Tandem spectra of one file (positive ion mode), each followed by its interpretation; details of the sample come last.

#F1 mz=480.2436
strong (>30%): 69.0340 [C4H5O+]
medium (5-30%): 155.0700 [C8H11O3+] 87.0444 [C4H7O2+] 173.0806 [C8H13O4+] 101.0599 [C5H9O2+] 119.0702 [C5H11O3+]
weak (<5%): 70.0374 205.1068 156.0734 200.2371 303.0494 187.0960 59.0498 105.0550
ID: Likely formula C21H34O11 ([M+NH4]+, ion C21H38NO11+). Likely class: Carboxylic acids and derivatives. Elutes at 38.7 min.
Candidates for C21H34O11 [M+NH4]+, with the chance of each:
COC(=O)CC(C)OC(=O)CC(C)OC(=O)CC(C)OC(=O)CC(C)OC(=O)CC(C)O (in silico): 0.20
something else: 0.80

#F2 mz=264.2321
strong (>30%): 219.1740 [C15H23O+ (loss of C2H7N)]
medium (5-30%): 119.0492 [C8H7O+] 220.1774 160.9867 264.2320 [precursor] 142.9764 101.9501 69.0340 [C4H5O+]
weak (<5%): 129.0544 83.0497 [C5H7O+] 119.9604 81.0340 120.0525 221.1165
ID: Composition C17H30NO+; not identified further. Elutes at 38.8 min.

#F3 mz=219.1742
strong (>30%): 219.1739 [precursor]
medium (5-30%): 203.1427 [C14H19O+ (loss of CH4)]
weak (<5%): 204.1460 176.9717 57.0705 [C4H9+] 205.1589 [C14H21O+ (loss of CH2)] 121.1013 [C9H13+ (loss of C6H10O)] 155.0699 135.9260 119.0853 [C9H11+] 161.0958 [C11H13O+ (loss of C4H10)] 161.1323 [C12H17+ (loss of C3H6O)] 133.1010 [C10H13+ (loss of C5H10O)]
ID: Composition C15H23O+; not identified further. Elutes at 38.5 min.
Candidates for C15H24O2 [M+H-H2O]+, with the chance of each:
3,5-Di-tert-butyl-4-hydroxybenzyl alcohol, CC(C)(C)c1cc(CO)cc(C(C)(C)C)c1O: 0.29
2,6-di-tert-butyl-4-methoxyphenol, COc1cc(C(C)(C)C)c(O)c(C(C)(C)C)c1: 0.05
something else: 0.66

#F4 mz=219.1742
strong (>30%): 219.1738 [precursor]
medium (5-30%): 203.1427 [C14H19O+ (loss of CH4)]
weak (<5%): 204.1460 176.9714 205.1585 [C14H21O+ (loss of CH2)] 57.0705 [C4H9+] 161.1321 [C12H17+ (loss of C3H6O)] 121.1014 [C9H13+ (loss of C6H10O)] 128.9505 81.0702 [C6H9+] 135.9261 155.0701 159.1164 [C12H15+ (loss of C3H8O)] 153.9371
ID: Composition C15H23O+; not identified further. Possibly formed in the source. Elutes at 38.7 min.

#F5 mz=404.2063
strong (>30%): 105.0700 [C8H9+] 121.0647 [C8H9O+] 119.0491 [C8H7O+]
medium (5-30%): 69.0340 [C4H5O+] 129.0546 [C6H9O3+] 106.0734 147.0650 [C6H11O4+] 111.0442 [C6H7O2+] 93.0702 [C7H9+]
weak (<5%): 122.0679 85.0288 83.0496 87.0443 57.0341
ID: Likely formula C22H26O6 ([M+NH4]+, ion C22H30NO6+). Elutes at 38.6 min.
Candidates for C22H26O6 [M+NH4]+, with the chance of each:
Cc1ccc(C2OC3COC(c4ccc(C)cc4)OC3C(C(O)CO)O2)cc1: 0.47
Cc1ccc(C2OCC(C(O)C(O)C3COC(c4ccc(C)cc4)O3)O2)cc1: 0.09
Cc1ccccc1C1OC2COC(c3ccccc3C)OC2C(C(O)CO)O1: 0.04
Cc1ccc(C2OCC(C3OC(c4ccc(C)cc4)OC3C(O)CO)O2)cc1: 0.03
something else: 0.37

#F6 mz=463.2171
strong (>30%): 69.0341 [C4H5O+]
medium (5-30%): 87.0445 [C4H7O2+] 155.0700 [C8H11O3+] 200.2370 101.0600 [C5H9O2+] 119.0705 [C5H11O3+]
weak (<5%): 74.0970 70.0375 173.0799 201.2410 59.0498 205.1066 156.0741 447.1050
ID: Composition C21H35O11+; not identified further. Likely class: Carboxylic acids and derivatives. Elutes at 38.9 min.

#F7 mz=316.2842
strong (>30%): 258.2422 [C15H32NO2+ (loss of C3H6O)] 198.2213 [C13H28N+] 256.2631 [C16H34NO+ (loss of C2H4O2)] 128.1434 [C8H18N+]
medium (5-30%): 259.2456 114.1275 [C7H16N+] 99.0805 [C6H11O+] 102.0915 [C5H12NO+] 184.1691 [C11H22NO+] 84.9600 58.0657 [C3H8N+] 316.2835 [precursor] 87.0443 [C4H7O2+] 199.2250
ID: Composition C18H38NO3+; not identified further. Elutes at 38.5 min.

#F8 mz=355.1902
strong (>30%): 253.1581 [C18H21O+] 157.0645 [C11H9O+] 105.0700 [C8H9+]
medium (5-30%): 219.1740 [C15H23O+] 119.0492 [C8H7O+] 254.1619 159.0798 [C11H11O+] 267.9276 199.0748 [C13H11O2+] 107.0855 [C8H11+] 249.9187 84.9601 89.0599 158.0683
ID: Likely formula C22H26O4 ([M+H]+, ion C22H27O4+). Likely class: Steroids and steroid derivatives. Elutes at 38.5 min.
Candidates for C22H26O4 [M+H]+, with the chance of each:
CC(=O)Oc1ccc2c(c1)CCC1C2=CCC2(C)C(OC(C)=O)CCC12: 0.22
something else: 0.78

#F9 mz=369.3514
strong (>30%): 105.0701 [C8H9+] 147.1166 [C11H15+] 161.1322 [C12H17+] 109.1013 [C8H13+]
medium (5-30%): 95.0858 [C7H11+] 135.1167 [C10H15+] 369.3512 [precursor] 81.0703 [C6H9+] 123.1166 [C9H15+] 116.1071 175.1482 [C13H19+] 149.1324 [C11H17+] 83.0860 [C6H11+] 119.0492
ID: Composition C27H45+; not identified further. Likely class: Steroids and steroid derivatives. Elutes at 38.8 min.

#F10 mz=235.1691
strong (>30%): 235.1687 [precursor]
medium (5-30%): 179.1065 [C11H15O2+ (loss of C4H8)] 57.0706 [C4H9+] 121.0647 [C8H9O+] 174.0798 183.0853 93.0702 [C7H9+] 119.0491 [C8H7O+] 95.0857 [C7H11+] 81.0702 [C6H9+] 56.9655
weak (<5%): 109.1014 [C8H13+] 195.0866 213.0114
ID: Composition C15H23O2+; not identified further. Elutes at 38.7 min.

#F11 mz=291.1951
strong (>30%): 101.0599 [C5H9O2+] 69.0340 [C4H5O+] 81.0704 [C6H9+] 95.0858 [C7H11+] 55.0549 [C4H7+] 135.0803 [C9H11O+] 87.0445 [C4H7O2+] 119.0853 [C9H11+]
medium (5-30%): 109.1015 [C8H13+] 59.0498 [C3H7O+] 145.1011 [C11H13+] 119.0703 [C5H11O3+] 203.0591 57.0342 [C3H5O+]
ID: Composition C18H27O3+; not identified further. Elutes at 38.8 min.

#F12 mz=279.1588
strong (>30%): 149.0231 [C8H5O3+]
medium (5-30%): 249.0904 57.0706 [C4H9+] 219.1740 119.0492 [C8H7O+] 219.0571 150.0266 192.9108 95.0858 [C7H11+] 81.0703 [C6H9+] 109.1014 [C8H13+]
weak (<5%): 174.9003 69.0342 [C4H5O+] 83.0860 [C6H11+]
ID: Likely formula C16H22O4 ([M+H]+, ion C16H23O4+). Likely class: Benzene and substituted derivatives. Elutes at 38.7 min.
Candidates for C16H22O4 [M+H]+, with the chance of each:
Dibutyl phthalate, CCCCOC(=O)c1ccccc1C(=O)OCCCC: 0.18
Diisobutyl phthalate, CC(C)COC(=O)c1ccccc1C(=O)OCC(C)C: 0.06
MEHP, CCCCC(CC)COC(=O)c1ccccc1C(=O)O: 0.03
something else: 0.73

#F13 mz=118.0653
strong (>30%): 91.0545 [C7H7+ (loss of HCN)] 118.0649 [precursor]
medium (5-30%): 72.0449 109.0649 53.0393 [C4H5+ (loss of C4H3N)] 95.0494 56.9654 59.0736 65.0392 [C5H5+ (loss of C3H3N)] 58.0658 100.1124 92.9993 72.0813
weak (<5%): 97.0079
ID: Composition C8H8N+; not identified further. Elutes at 38.8 min.

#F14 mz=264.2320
strong (>30%): 219.1739 [C15H23O+ (loss of C2H7N)]
medium (5-30%): 220.1772 119.0491 [C8H7O+] 264.2317 [precursor] 160.9866 69.0340 [C4H5O+] 142.9763 101.9501 129.0544
weak (<5%): 83.0496 81.0703 95.0858 146.0710 93.0702
ID: Composition C17H30NO+; not identified further. Elutes at 38.7 min.

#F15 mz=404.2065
strong (>30%): 105.0701 [C8H9+] 121.0648 [C8H9O+] 119.0492 [C8H7O+]
medium (5-30%): 105.0338 [C7H5O+] 69.0341 [C4H5O+] 152.1068 [C9H14NO+] 129.0546 [C6H9O3+] 224.1067 [C15H14NO+] 147.0648 [C6H11O4+] 106.0735 117.0698 [C9H9+] 83.0495 [C5H7O+] 111.0443 [C6H7O2+]
weak (<5%): 93.0703 [C7H9+]
ID: Likely formula C22H26O6 ([M+NH4]+, ion C22H30NO6+). Elutes at 38.8 min.
Candidates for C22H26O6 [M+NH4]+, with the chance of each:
Cc1ccc(C2OC3COC(c4ccc(C)cc4)OC3C(C(O)CO)O2)cc1: 0.47
Cc1ccc(C2OCC(C(O)C(O)C3COC(c4ccc(C)cc4)O3)O2)cc1: 0.09
Cc1ccccc1C1OC2COC(c3ccccc3C)OC2C(C(O)CO)O1: 0.04
Cc1ccc(C2OCC(C3OC(c4ccc(C)cc4)OC3C(O)CO)O2)cc1: 0.03
something else: 0.37

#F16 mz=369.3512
strong (>30%): 105.0700 [C8H9+] 147.1165 [C11H15+] 161.1321 [C12H17+] 109.1014 [C8H13+] 95.0858 [C7H11+] 81.0703 [C6H9+] 123.1167 [C9H15+]
medium (5-30%): 369.3506 [precursor] 135.1167 [C10H15+] 175.1476 [C13H19+] 83.0859 [C6H11+] 121.1012 [C9H13+] 116.1072 149.1321 [C11H17+]
ID: Composition C27H45+; not identified further. Likely class: Steroids and steroid derivatives. Elutes at 38.6 min.
Candidates, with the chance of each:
Cholesterol, CC(C)CCCC(C)C1CCC2C3CC=C4CC(O)CCC4(C)C3CCC12C as [M+H-H2O]+: 0.05
CC(C)CCCC(C)C1CCC2C3CCC4CC(O)CC(O)C4(C)C3CCC12C as [M+H-2H2O]+: 0.04
5-beta-cholestan-3-beta,6-beta-diol, CC(C)CCCC(C)C1CCC2C3CC(O)C4CC(O)CCC4(C)C3CCC12C as [M+H-2H2O]+: 0.04
something else: 0.87

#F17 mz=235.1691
strong (>30%): 235.1687 [precursor]
medium (5-30%): 179.1064 [C11H15O2+ (loss of C4H8)] 57.0706 [C4H9+] 121.0648 [C8H9O+] 119.0491 [C8H7O+] 95.0859 [C7H11+] 93.0703 [C7H9+] 121.1013 [C9H13+]
weak (<5%): 81.0705 [C6H9+] 217.1949 56.9654 162.0430 107.0855 [C8H11+] 175.1478 [C13H19+ (loss of C2H4O2)]
ID: Likely formula C15H22O2 ([M+H]+, ion C15H23O2+). Elutes at 38.8 min.
Candidates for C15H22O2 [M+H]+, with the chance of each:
3,5-Ditert-butyl-4-hydroxybenzaldehyde, CC(C)(C)c1cc(C=O)cc(C(C)(C)C)c1O: 0.10
3,5-Di-tert-butylsalicylaldehyde, CC(C)(C)c1cc(C=O)c(O)c(C(C)(C)C)c1: 0.07
something else: 0.83

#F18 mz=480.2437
strong (>30%): 69.0340 [C4H5O+] 155.0700 [C8H11O3+]
medium (5-30%): 87.0444 [C4H7O2+] 173.0806 [C8H13O4+] 119.0702 [C5H11O3+] 101.0599 [C5H9O2+] 70.0374
weak (<5%): 205.1070 156.0733 303.0484 187.0960 59.0498 105.0550 259.1178
ID: Likely formula C21H34O11 ([M+NH4]+, ion C21H38NO11+). Elutes at 38.9 min.
Candidates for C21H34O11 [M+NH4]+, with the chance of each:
COC(=O)CC(C)OC(=O)CC(C)OC(=O)CC(C)OC(=O)CC(C)OC(=O)CC(C)O (in silico): 0.20
something else: 0.80

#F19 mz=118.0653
strong (>30%): 91.0545 [C7H7+ (loss of HCN)] 118.0649 [precursor] 72.0449
medium (5-30%): 109.0648 56.9655 53.0393 [C4H5+ (loss of C4H3N)] 92.9993 59.0736 95.0495 65.0392 [C5H5+ (loss of C3H3N)] 58.0657 100.1123 72.0814 97.0077
ID: Composition C8H8N+; not identified further. Elutes at 38.6 min.

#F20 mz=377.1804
strong (>30%): 69.0340 [C4H5O+]
medium (5-30%): 87.0444 [C4H7O2+] 101.0600 [C5H9O2+] 119.0703 [C5H11O3+] 155.0699 [C8H11O3+] 275.2768 59.0499 [C3H7O+]
weak (<5%): 70.0373 173.0810 329.1277 119.0494 274.2742 105.0553 187.0970
ID: Likely formula C17H28O9 ([M+H]+, ion C17H29O9+). Elutes at 38.7 min.
Candidates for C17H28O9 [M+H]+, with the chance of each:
COC(=O)CC(C)OC(=O)CC(C)OC(=O)CC(C)OC(=O)CC(C)O (in silico): 0.15
COC(C)CC(=O)OC(C)CC(=O)OC(C)CC(=O)OC(C)CC(=O)O (in silico): 0.03
something else: 0.82

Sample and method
Organism or sample type: Nelumbo nucifera
MS platform: Q Exactive
Study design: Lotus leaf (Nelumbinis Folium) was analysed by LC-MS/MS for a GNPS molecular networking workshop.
Run details: method: Q Exactive; material: leaf
Dataset: Workshop molecular network
Repository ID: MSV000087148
